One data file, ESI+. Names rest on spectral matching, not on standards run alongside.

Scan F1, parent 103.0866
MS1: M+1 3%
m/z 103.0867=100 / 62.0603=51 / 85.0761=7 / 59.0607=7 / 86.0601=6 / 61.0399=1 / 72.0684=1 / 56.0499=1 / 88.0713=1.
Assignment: Main product ions: 86.0601 C4H8NO+, 85.0761 C4H9N2+, 62.0603 C2H8NO+, 59.0607 C2H7N2+. The ion is C4H11N2O+. Class: Organonitrogen compounds. Retention 9.1 min. Energy setting: 53.

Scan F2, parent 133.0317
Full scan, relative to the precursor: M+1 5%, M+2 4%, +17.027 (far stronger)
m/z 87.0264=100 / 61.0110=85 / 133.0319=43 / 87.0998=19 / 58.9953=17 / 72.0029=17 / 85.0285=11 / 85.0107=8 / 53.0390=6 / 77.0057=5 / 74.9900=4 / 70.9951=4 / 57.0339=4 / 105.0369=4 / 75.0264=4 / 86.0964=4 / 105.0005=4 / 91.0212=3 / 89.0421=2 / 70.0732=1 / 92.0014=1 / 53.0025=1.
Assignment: Peaks explained: 87.0264 C4H7S+, 85.0285 C4H5O2+, 85.0107 C4H5S+, 61.0110 C2H5S+, 58.9953 C2H3S+, 53.0390 C4H5+. The ion is C5H9O2S+. Retention 9.1 min. Energy setting: 53.

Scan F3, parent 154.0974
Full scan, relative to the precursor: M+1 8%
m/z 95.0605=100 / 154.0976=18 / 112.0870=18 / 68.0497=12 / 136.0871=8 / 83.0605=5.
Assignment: Peaks explained: 112.0870 C5H10N3+, 95.0605 C5H7N2+, 68.0497 C4H6N+. Level 2: N-Acetylhistamine | C7H11N3O | [M+H]+ | c1ncc(CCN=C(C)O)[nH]1 Isomers are not excluded. Compound class: Organic acids and derivatives > Carboxylic acids and derivatives. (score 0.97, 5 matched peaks). Retention 9.1 min. Energy setting: 53.

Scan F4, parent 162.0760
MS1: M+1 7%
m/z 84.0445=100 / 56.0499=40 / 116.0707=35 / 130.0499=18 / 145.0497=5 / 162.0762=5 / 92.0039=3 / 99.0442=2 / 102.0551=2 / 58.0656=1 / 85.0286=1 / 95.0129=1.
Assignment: Assigned ions: 84.0445 C4H6NO+, 56.0499 C3H6N+. Putatively Glutamic acid gamma methyl ester (C6H11NO4, [M+H]+): COC(=O)CCC(N)C(=O)O. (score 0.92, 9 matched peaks). Retention 9.1 min. Energy setting: 53.

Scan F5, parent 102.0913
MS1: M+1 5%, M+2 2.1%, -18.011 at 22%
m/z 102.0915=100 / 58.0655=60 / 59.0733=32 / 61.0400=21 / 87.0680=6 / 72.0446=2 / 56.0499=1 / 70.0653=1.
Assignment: The ion is C5H12NO+. Possibly formed in the source. Retention 9.2 min. Energy setting: 53.

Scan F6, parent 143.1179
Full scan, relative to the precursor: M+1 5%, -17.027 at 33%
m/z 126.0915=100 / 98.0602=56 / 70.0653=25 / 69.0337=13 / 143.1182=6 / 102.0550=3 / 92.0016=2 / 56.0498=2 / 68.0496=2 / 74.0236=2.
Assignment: Assigned ions: 126.0915 C7H12NO+, 98.0602 C5H8NO+. The ion is C7H15N2O+. Class: Pyrrolidines. Retention 9.2 min. Energy setting: 53.

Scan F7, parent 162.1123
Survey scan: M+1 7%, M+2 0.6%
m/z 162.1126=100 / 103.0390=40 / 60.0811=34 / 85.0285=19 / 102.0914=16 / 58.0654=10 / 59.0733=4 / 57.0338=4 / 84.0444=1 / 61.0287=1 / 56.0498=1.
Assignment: Peaks explained: 103.0390 C4H7O3+, 85.0285 C4H5O2+, 60.0811 C3H10N+. The ion is C7H16NO3+. Class: Organonitrogen compounds. Retention 9.2 min. Energy setting: 53.

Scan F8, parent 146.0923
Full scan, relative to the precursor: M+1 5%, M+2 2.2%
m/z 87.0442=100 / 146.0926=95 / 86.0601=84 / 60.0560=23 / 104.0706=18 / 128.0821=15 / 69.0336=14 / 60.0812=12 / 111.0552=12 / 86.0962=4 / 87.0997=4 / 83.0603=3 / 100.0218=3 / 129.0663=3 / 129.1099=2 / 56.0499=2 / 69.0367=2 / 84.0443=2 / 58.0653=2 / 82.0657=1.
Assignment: Fragment formulas: 87.0442 C4H7O2+, 86.0601 C4H8NO+. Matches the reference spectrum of 4-guanidinobutanoic acid. Formula C5H11N3O2, ion [M+H]+, structure NC(N)=NCCCC(=O)O. Stereochemistry is not determined. (Carboxylic acids and derivatives). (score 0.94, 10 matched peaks). Retention 9.2 min. Energy setting: 53.

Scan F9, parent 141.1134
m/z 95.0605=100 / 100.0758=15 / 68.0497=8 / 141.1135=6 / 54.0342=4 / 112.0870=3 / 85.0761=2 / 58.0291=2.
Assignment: Assigned ions: 95.0605 C5H7N2+, 68.0497 C4H6N+. Likely formula C6H12N4 ([M+H]+, ion C6H13N4+). Retention 9.2 min. Energy setting: 53.
Ranked candidates for C6H12N4 [M+H]+: Methenamine, C1N2CN3CN1CN(C2)C3 (0.49) | 1,3,5-triazatricyclo[3.3.1.03,7]nonan-7-amine, NC12CN3CN(CN1C3)C2 (0.12) | 1,2,3,4,5,6,7,8-octahydropyrazino[2,3-b]pyrazine, C1CNC2=C(N1)NCCN2 (0.04) | not listed (0.35)

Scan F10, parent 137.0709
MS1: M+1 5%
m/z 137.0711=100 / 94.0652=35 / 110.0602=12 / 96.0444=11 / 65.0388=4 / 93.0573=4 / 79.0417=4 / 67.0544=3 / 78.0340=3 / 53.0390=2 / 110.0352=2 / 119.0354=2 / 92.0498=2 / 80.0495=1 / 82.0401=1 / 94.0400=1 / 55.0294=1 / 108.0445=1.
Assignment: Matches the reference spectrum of 1-Methylnicotinamide. Formula C7H9N2O, ion [M]+, structure C[n+]1cccc(C(N)=O)c1. Class: Organoheterocyclic compounds > Pyridines and derivatives. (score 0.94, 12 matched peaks). Retention 9.2 min. Energy setting: 53.

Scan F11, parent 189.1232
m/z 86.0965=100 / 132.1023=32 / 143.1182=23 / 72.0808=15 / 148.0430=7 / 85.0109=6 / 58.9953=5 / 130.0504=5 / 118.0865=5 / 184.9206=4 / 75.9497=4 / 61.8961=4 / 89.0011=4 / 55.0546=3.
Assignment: Assigned ions: 143.1182 C7H15N2O+, 132.1023 C6H14NO2+, 130.0504 C5H8NO3+, 118.0865 C5H12NO2+, 86.0965 C5H12N+, 72.0808 C4H10N+. Likely formula C8H16N2O3 ([M+H]+, ion C8H17N2O3+). Class: Carboxylic acids and derivatives. Retention 9.3 min. Energy setting: 53.
Ranked candidates for C8H16N2O3 [M+H]+: Gly-Ile, CCC(C)C(NC(=O)CN)C(=O)O (0.15) | Gly-Leu, CC(C)CC(NC(=O)CN)C(=O)O (0.12) | not listed (0.73)

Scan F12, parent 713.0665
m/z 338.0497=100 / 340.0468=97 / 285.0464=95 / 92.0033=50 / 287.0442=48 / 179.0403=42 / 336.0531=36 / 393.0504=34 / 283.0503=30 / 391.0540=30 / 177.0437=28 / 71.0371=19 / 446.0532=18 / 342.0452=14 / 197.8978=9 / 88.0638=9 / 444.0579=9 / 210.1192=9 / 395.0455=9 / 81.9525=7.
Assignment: Unassigned. Retention 9.3 min. Energy setting: 53.

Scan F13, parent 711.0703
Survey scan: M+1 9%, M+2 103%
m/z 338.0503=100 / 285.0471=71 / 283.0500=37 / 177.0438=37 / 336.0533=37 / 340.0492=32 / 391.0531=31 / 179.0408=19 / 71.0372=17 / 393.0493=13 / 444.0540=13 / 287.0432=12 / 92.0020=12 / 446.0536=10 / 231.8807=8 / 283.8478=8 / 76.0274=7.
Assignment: No annotation. Retention 9.3 min. Energy setting: 53.

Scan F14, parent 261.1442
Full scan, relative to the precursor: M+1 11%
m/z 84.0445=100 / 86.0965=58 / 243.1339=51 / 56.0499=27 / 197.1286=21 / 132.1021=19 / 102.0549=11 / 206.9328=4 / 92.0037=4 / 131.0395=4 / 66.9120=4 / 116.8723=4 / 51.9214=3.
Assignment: Assigned ions: 86.0965 C5H12N+, 84.0445 C4H6NO+. Likely formula C11H20N2O5 ([M+H]+, ion C11H21N2O5+). Class: Carboxylic acids and derivatives. Retention 9.3 min. Energy setting: 53.
Ranked candidates for C11H20N2O5 [M+H]+: glutamylisoleucine, CCC(C)C(NC(=O)C(N)CCC(=O)O)C(=O)O (0.43) | Glu-Leu, CC(C)CC(NC(=O)C(N)CCC(=O)O)C(=O)O (0.03) | gamma-Glu-Ile, CCC(C)C(NC(=O)CCC(N)C(=O)O)C(=O)O (0.03) | not listed (0.51)

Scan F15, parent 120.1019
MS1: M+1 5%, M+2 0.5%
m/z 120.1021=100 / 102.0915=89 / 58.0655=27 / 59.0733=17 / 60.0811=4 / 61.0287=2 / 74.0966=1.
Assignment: Main product ions: 102.0915 C5H12NO+, 60.0811 C3H10N+, 58.0655 C3H8N+. The ion is C5H14NO2+. Class: Organonitrogen compounds. Retention 9.4 min. Energy setting: 53.

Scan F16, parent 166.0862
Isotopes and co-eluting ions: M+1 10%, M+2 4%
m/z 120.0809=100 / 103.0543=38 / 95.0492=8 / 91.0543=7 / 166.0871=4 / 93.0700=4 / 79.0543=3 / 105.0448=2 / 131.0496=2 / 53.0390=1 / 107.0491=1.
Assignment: Fragments: 120.0809 C8H10N+, 103.0543 C8H7+, 95.0492 C6H7O+, 91.0543 C7H7+. [M+H]+ of Phenylalanine (C9H11NO2); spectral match. NC(Cc1ccccc1)C(=O)O Stereochemistry is not determined. Belongs to Carboxylic acids and derivatives. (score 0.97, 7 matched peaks). Retention 9.4 min. Energy setting: 53.

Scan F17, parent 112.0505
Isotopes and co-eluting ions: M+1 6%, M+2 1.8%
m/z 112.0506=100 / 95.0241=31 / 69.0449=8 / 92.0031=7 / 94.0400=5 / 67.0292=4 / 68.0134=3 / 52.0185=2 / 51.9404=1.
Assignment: Fragment formulas: 95.0241 C4H3N2O+, 69.0449 C3H5N2+. [M+H]+ of Cytosine (C4H5N3O); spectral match. N=c1ccnc(O)[nH]1 A positional isomer or stereoisomer could give the same spectrum. Compound class: Organoheterocyclic compounds > Diazines. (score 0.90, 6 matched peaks). Retention 9.4 min. Energy setting: 53.

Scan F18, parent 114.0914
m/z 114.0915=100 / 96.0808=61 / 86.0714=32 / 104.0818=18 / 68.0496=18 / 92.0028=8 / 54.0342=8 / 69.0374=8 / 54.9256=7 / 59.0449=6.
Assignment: Fragment formulas: 96.0808 C6H10N+, 68.0496 C4H6N+. The ion is C6H12NO+. Retention 9.4 min. Energy setting: 53.

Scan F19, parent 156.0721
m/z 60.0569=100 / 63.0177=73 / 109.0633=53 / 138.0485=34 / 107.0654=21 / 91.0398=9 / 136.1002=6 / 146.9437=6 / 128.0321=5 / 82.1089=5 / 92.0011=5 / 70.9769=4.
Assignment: Unassigned. Retention 9.4 min. Energy setting: 53.

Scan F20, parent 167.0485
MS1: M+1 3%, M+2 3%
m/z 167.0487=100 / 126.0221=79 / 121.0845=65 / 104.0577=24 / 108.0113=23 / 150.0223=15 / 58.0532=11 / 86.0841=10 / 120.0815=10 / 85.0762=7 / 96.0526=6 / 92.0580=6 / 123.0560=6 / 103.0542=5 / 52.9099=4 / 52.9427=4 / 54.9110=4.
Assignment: Fragment formulas: 150.0223 C4H8NO3S+, 126.0221 C2H8NO3S+, 108.0113 C2H6NO2S+, 85.0762 C4H9N2+. The ion is C4H11N2O3S+. Class: Organic sulfonic acids and derivatives. Retention 9.4 min. Energy setting: 53.

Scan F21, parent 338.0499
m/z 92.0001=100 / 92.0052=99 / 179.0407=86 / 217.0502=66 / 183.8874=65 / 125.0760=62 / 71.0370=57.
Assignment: No annotation. Retention 9.5 min. Energy setting: 53.

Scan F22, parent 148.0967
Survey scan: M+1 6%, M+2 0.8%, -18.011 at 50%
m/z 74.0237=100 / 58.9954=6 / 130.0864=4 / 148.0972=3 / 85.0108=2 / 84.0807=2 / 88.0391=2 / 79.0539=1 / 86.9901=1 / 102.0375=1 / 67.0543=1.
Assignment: Peaks explained: 130.0864 C6H12NO2+, 74.0237 C2H4NO2+. The ion is C6H14NO3+. Class: Carboxylic acids and derivatives. Retention 9.5 min. Energy setting: 53.

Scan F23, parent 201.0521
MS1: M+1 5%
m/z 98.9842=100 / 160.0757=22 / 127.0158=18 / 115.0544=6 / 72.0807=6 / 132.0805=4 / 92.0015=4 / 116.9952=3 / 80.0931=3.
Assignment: Main product ions: 127.0158 C2H8O4P+, 98.9842 H4O4P+. Likely formula C5H13O6P ([M+H]+, ion C5H14O6P+). Retention 9.5 min. Energy setting: 53.
Ranked candidates for C5H13O6P [M+H]+: 2,3-dihydroxypropyl ethyl hydrogen phosphate, CCOP(=O)(O)OCC(O)CO (0.39) | 1,3-dihydroxypropan-2-yl ethyl hydrogen phosphate, CCOP(=O)(O)OC(CO)CO (0.19) | not listed (0.42)

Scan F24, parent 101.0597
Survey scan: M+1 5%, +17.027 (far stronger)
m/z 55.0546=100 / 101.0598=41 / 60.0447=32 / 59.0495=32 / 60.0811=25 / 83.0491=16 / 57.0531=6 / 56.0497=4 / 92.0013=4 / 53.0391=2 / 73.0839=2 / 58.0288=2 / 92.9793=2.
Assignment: Main product ions: 83.0491 C5H7O+, 59.0495 C3H7O+, 55.0546 C4H7+. Likely formula C5H8O2 ([M+H]+, ion C5H9O2+). Retention 9.6 min. Energy setting: 53.
Ranked candidates for C5H8O2 [M+H]+: 5-valerolactone, O=C1CCCCO1 (0.38) | 4-pentenoic acid, C=CCCC(=O)O (0.12) | Gamma-Valerolactone, CC1CCC(=O)O1 (0.07) | not listed (0.43)

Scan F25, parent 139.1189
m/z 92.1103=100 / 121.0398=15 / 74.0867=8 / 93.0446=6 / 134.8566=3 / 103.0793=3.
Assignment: Not annotated. Retention 9.6 min. Energy setting: 53.

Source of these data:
Species: Mus musculus
Instrument: Thermo Q Exactive Orbitrap
Run details: time: 4 h after injection; material: duodenum intestinal content; treatment: vehicle (saline); sample source: Intestinal content; chromatography: HILIC; Merck SeQuant ZIC-HILIC (150 x 2.1 mm, 5 µm); treatment group: Vehicle
Data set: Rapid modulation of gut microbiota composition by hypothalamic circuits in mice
